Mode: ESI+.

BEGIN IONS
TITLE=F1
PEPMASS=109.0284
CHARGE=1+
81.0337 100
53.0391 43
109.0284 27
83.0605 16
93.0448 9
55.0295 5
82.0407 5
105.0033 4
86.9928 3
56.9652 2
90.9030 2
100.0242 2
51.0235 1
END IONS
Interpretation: Ion formula C6H5O2+; adduct and structure open. Retention time: 19 s.
Chance of each structure: 0.27 1,4-benzoquinone, O=C1C=CC(=O)C=C1 as [M+H]+ | 0.10 5-Hydroxymethyl-2-furancarboxaldehyde, O=Cc1ccc(CO)o1 as [M+H-H2O]+ | 0.06 1,2-Benzoquinone, O=C1C=CC=CC1=O as [M+H]+ | 0.57 other
Fragment ions: 53.0391 = C4H5+ | 81.0337 = C5H5O+ | 109.0284 = precursor

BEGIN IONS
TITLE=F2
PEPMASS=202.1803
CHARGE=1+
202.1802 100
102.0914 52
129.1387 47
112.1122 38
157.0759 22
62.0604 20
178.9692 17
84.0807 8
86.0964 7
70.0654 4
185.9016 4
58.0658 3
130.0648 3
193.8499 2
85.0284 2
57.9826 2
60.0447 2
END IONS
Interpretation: Ion formula C11H24NO2+; adduct and structure open. Retention time: 24 s.
Chance of each structure for C11H23NO2 [M+H]+: 0.42 4-Hydroxy-1-(2-hydroxyethyl)-2,2,6,6-tetramethylpiperidine, CC1(C)CC(O)CC(C)(C)N1CCO | 0.58 other
Fragment ions: 58.0658 = C3H8N+ | 62.0604 = C2H8NO+ | 70.0654 = C4H8N+ | 84.0807 = C5H10N+ | 86.0964 = C5H12N+ | 102.0914 = C5H12NO+ | 112.1122 = C7H14N+ | 202.1802 = precursor

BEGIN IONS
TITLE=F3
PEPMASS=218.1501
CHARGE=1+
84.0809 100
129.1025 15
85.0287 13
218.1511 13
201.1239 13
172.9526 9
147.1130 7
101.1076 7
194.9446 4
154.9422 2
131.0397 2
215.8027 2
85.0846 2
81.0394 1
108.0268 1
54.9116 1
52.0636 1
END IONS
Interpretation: Ion formula C9H20N3O3+; adduct and structure open. Likely class: Carboxylic acids and derivatives. Retention time: 31 s.
Fragment ions: 84.0809 = C5H10N+ | 85.0287 = C4H5O2+ | 101.1076 = C5H13N2+ | 129.1025 = C6H13N2O+ | 147.1130 = C6H15N2O2+ | 201.1239 = C9H17N2O3+ | 218.1511 = precursor

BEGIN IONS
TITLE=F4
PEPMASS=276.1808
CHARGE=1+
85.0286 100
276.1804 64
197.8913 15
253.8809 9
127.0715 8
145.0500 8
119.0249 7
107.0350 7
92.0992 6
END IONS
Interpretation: Ion formula C13H26NO5+; adduct and structure open. Likely class: Fatty Acyls. Retention time: 49 s.
Fragment ions: 85.0286 = C4H5O2+ | 145.0500 = C6H9O4+ | 276.1804 = precursor

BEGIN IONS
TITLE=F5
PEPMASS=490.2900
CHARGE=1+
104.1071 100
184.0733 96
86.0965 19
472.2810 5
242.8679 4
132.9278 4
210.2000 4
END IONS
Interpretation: Ion C24H45NO7P+, likely [M+H]+ of C24H44NO7P; structure open. Likely class: Glycerophospholipids. Retention time: 320 s.
Fragment ions: 86.0965 = C5H12N+ | 104.1071 = C5H14NO+ | 184.0733 = C5H15NO4P+ | 472.2810 = C24H43NO6P+

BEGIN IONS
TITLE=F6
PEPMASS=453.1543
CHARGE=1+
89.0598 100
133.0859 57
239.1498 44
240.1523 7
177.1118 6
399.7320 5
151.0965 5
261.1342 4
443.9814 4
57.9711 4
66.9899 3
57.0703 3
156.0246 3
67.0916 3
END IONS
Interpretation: Ion C25H25O8+; neutral C25H24O8, RDBE 14; structure open. Retention time: 465 s.
Fragment ions: 89.0598 = C4H9O2+ | 133.0859 = C6H13O3+ | 151.0965 = C6H15O4+

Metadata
Sample origin: Mus musculus
Instrument: Q Exactive
Preparation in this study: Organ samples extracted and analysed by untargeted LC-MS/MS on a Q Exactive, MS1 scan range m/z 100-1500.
Sample: material: lung; sex: female
Title: ABX 3D Mouse Plates 22-28
Repository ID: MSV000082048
